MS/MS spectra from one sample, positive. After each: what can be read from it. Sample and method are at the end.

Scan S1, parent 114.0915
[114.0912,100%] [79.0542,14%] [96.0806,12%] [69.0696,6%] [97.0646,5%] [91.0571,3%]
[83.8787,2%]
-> Composition C6H12NO+; not identified further. tR 0.2 min.
Fragment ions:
114.0912 precursor
97.0646 C6H9O+ loss of NH3
96.0806 C6H10N+ loss of H2O
79.0542 C6H7+ loss of H2O + NH3
69.0696 C5H9+ loss of CH3NO

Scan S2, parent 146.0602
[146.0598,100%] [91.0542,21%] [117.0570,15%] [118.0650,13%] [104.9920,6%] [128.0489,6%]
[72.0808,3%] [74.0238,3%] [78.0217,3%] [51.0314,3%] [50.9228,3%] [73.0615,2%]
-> Composition C9H8NO+; not identified further. tR 0.8 min.
Fragment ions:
146.0598 precursor
128.0489 C9H6N+ loss of H2O
118.0650 C8H8N+ loss of CO
117.0570 C8H7N+•
91.0542 C7H7+ loss of C2HNO

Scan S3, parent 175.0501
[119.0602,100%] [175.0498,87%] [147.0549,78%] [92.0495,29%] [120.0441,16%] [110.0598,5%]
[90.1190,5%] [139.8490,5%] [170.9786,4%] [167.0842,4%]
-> Ion C9H7N2O2+, likely [M+H]+ of C9H6N2O2; structure open. tR 0.8 min.
Ranked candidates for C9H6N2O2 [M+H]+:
Toluene diisocyanate, Cc1ccc(N=C=O)cc1N=C=O: 27%
5-[(E)-(5-oxopyrrol-2-ylidene)methyl]pyrrol-2-one, O=C1C=CC(C=C2C=CC(=O)N2)=N1: 4%
6-methylquinoxaline-5,8-dione, CC1=CC(=O)c2nccnc2C1=O: 3%
none of these: 66%
Fragment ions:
175.0498 precursor
147.0549 C8H7N2O+ loss of CO
120.0441 C7H6NO+ loss of C2HNO
119.0602 C7H7N2+ loss of C2O2
92.0495 C6H6N+ loss of C3HNO2

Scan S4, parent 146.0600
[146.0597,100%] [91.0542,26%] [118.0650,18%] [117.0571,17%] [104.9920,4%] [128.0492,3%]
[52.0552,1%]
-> Composition C9H8NO+; not identified further. tR 0.9 min.
Fragment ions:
146.0597 precursor
128.0492 C9H6N+ loss of H2O
118.0650 C8H8N+ loss of CO
117.0571 C8H7N+•
91.0542 C7H7+ loss of C2HNO

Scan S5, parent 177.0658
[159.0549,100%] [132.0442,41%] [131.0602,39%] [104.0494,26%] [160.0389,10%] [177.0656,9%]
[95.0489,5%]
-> Ion C9H9N2O2+, likely [M+H]+ of C9H8N2O2; structure open. tR 0.9 min.
Fragment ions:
177.0656 precursor
160.0389 C9H6NO2+ loss of NH3
159.0549 C9H7N2O+ loss of H2O
132.0442 C8H6NO+ loss of CH3NO
131.0602 C8H7N2+ loss of CH2O2
104.0494 C7H6N+ loss of C2H3NO2
95.0489 C6H7O+ loss of C3H2N2O

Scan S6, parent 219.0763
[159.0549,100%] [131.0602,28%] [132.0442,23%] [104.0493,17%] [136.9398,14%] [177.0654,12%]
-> Ion C11H11N2O3+, likely [M+H]+ of C11H10N2O3; structure open. tR 0.9 min.
Fragment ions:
177.0654 C9H9N2O2+ loss of C2H2O
159.0549 C9H7N2O+ loss of C2H4O2
132.0442 C8H6NO+ loss of C3H5NO2
131.0602 C8H7N2+ loss of C3H4O3
104.0493 C7H6N+ loss of C4H5NO3

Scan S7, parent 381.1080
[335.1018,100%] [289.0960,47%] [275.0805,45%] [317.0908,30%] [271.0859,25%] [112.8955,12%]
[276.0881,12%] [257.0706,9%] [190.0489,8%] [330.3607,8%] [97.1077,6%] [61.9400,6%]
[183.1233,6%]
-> Ion C20H17N2O6+, likely [M+H]+ of C20H16N2O6; structure open. tR 0.9 min.
Fragment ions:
335.1018 C19H15N2O4+ loss of CH2O2
317.0908 C19H13N2O3+ loss of CH2O2 + H2O
289.0960 C18H13N2O2+ loss of C2H4O4
276.0881 C17H12N2O2+•
275.0805 C17H11N2O2+ loss of C3H6O4
271.0859 C18H11N2O+ loss of C2H6O5
257.0706 C17H9N2O+ loss of C3H8O5
190.0489 C10H8NO3+ loss of C10H9NO3

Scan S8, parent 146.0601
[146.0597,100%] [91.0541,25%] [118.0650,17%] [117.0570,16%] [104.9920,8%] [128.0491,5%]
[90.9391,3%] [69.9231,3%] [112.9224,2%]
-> Composition C9H8NO+; not identified further. tR 0.9 min.
Fragment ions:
146.0597 precursor
128.0491 C9H6N+ loss of H2O
118.0650 C8H8N+ loss of CO
117.0570 C8H7N+•
91.0541 C7H7+ loss of C2HNO

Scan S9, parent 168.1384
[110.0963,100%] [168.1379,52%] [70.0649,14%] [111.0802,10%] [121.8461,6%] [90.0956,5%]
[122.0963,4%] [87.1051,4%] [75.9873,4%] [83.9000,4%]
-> Composition C10H18NO+; not identified further. May be an in-source fragment. tR 1.0 min.
Fragment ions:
168.1379 precursor
122.0963 C8H12N+ loss of C2H6O
111.0802 C7H11O+ loss of C3H7N
110.0963 C7H12N+ loss of C3H6O
70.0649 C4H8N+ loss of C6H10O

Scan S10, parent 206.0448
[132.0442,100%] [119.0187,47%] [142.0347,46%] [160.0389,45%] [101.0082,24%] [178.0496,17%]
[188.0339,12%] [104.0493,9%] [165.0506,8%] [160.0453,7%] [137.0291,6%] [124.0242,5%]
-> Ion C10H8NO4+, likely [M+H]+ of C10H7NO4; structure open. tR 1.3 min.
Ranked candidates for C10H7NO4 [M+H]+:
xanthurenic acid, O=C(O)c1cc(O)c2cccc(O)c2n1: 11%
3-hydroxykynurenic acid, O=C(O)c1[nH]c2ccccc2c(=O)c1O: 3%
none of these: 86%
Fragment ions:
188.0339 C10H6NO3+ loss of H2O
178.0496 C9H8NO3+ loss of CO
160.0389 C9H6NO2+ loss of CH2O2
132.0442 C8H6NO+ loss of C2H2O3
104.0493 C7H6N+ loss of C3H2O4

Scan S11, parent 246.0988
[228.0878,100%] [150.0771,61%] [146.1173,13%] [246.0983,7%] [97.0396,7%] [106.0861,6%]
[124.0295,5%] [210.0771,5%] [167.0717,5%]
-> Ion C11H12N5O2+, likely [M+H]+ of C11H11N5O2; structure open. tR 1.3 min.
Fragment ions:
246.0983 precursor
228.0878 C11H10N5O+ loss of H2O
210.0771 C11H8N5+ loss of 2 H2O
150.0771 C6H8N5+ loss of C5H4O2
97.0396 C4H5N2O+ loss of C7H7N3O

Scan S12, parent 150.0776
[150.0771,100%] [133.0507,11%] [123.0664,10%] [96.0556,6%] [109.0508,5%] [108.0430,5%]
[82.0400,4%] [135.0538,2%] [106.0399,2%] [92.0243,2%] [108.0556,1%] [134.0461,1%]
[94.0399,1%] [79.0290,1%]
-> Composition C6H8N5+; not identified further. tR 1.4 min.
Fragment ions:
150.0771 precursor
134.0461 C5H4N5+ loss of CH4
133.0507 C6H5N4+ loss of NH3
123.0664 C5H7N4+ loss of HCN
109.0508 C4H5N4+ loss of C2H3N
108.0556 C5H6N3+ loss of CH2N2
108.0430 C4H4N4+•
106.0399 C5H4N3+ loss of CH4N2
96.0556 C4H6N3+ loss of C2H2N2
94.0399 C4H4N3+ loss of C2H4N2
92.0243 C4H2N3+ loss of C2H6N2
82.0400 C3H4N3+ loss of C3H4N2
79.0290 C4H3N2+ loss of C2H5N3

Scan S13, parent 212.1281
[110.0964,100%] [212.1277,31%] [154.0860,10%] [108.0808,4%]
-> Composition C11H18NO3+; not identified further. tR 1.6 min.
Fragment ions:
212.1277 precursor
154.0860 C8H12NO2+ loss of C3H6O
110.0964 C7H12N+ loss of C4H6O3
108.0808 C7H10N+ loss of C4H8O3

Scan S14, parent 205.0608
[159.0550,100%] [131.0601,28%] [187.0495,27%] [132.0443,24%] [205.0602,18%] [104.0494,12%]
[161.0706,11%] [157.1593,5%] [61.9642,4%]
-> Formula only (level 4): C10H8N2O3, [M+H]+. tR 1.6 min.
Fragment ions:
205.0602 precursor
187.0495 C10H7N2O2+ loss of H2O
161.0706 C9H9N2O+ loss of CO2
159.0550 C9H7N2O+ loss of CH2O2
132.0443 C8H6NO+ loss of C2H3NO2
131.0601 C8H7N2+ loss of C2H2O3
104.0494 C7H6N+ loss of C3H3NO3

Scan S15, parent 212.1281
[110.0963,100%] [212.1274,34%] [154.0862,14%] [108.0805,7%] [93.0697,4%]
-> Composition C11H18NO3+; not identified further. tR 1.7 min.
Fragment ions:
212.1274 precursor
154.0862 C8H12NO2+ loss of C3H6O
110.0963 C7H12N+ loss of C4H6O3
108.0805 C7H10N+ loss of C4H8O3
93.0697 C7H9+ loss of C4H9NO3

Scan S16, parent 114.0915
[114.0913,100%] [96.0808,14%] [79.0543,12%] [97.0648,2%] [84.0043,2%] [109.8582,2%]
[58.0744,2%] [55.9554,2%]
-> Composition C6H12NO+; not identified further. tR 1.9 min.
Fragment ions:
114.0913 precursor
97.0648 C6H9O+ loss of NH3
96.0808 C6H10N+ loss of H2O
79.0543 C6H7+ loss of H2O + NH3

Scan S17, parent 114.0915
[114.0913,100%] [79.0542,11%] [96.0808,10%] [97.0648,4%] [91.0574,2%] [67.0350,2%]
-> Composition C6H12NO+; not identified further. tR 2.0 min.
Fragment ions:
114.0913 precursor
97.0648 C6H9O+ loss of NH3
96.0808 C6H10N+ loss of H2O
79.0542 C6H7+ loss of H2O + NH3

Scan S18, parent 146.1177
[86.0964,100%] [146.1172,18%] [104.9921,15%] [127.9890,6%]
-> Composition C7H16NO2+; not identified further. tR 2.3 min.
Fragment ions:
146.1172 precursor
86.0964 C5H12N+ loss of C2H4O2

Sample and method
Instrument: Thermo Fusion
Sample metadata: method: positive ion mode; material: metabolite standards; run type: standard
Project: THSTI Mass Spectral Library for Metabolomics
